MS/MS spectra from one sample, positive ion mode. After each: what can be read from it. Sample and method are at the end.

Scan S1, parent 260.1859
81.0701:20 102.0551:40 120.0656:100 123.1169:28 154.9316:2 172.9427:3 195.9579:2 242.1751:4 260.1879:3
Ion formula C13H26NO4+; adduct and structure open. Class: Carboxylic acids and derivatives. Confidence 1.00. Retention 223 s.

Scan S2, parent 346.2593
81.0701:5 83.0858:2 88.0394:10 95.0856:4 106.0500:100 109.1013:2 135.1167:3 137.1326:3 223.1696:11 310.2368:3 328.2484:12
Likely formula C18H35NO5 ([M+H]+, ion C18H36NO5+). Confidence 0.99. Retention 248 s.

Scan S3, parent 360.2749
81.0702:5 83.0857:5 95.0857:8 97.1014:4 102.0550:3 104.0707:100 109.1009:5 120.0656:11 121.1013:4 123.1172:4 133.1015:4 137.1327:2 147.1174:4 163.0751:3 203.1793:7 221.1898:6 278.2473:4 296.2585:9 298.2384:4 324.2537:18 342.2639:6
Likely formula C19H37NO5 ([M+H]+, ion C19H38NO5+). Confidence 0.98. Retention 224 s.

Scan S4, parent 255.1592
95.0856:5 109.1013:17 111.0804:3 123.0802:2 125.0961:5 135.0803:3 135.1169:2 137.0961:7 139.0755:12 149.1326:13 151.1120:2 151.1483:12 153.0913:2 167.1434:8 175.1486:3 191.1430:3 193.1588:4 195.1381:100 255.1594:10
Ion formula C14H23O4+; adduct and structure open. Confidence 0.99. Retention 248 s.

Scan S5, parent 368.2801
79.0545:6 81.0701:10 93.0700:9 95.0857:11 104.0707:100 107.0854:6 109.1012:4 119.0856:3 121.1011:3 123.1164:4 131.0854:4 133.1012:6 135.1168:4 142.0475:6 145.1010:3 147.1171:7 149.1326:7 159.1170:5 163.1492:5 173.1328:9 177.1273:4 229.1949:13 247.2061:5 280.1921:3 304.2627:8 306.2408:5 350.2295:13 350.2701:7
Ion formula C21H38NO4+; adduct and structure open. Confidence 1.00. Retention 239 s.

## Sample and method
Organism or sample type: Bacillus subtilis
Instrument: Q Exactive
Preparation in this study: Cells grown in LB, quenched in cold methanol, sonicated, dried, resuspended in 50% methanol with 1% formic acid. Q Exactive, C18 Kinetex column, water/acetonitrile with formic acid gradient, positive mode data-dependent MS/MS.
Project: Bacillus-Fungus interaction IV
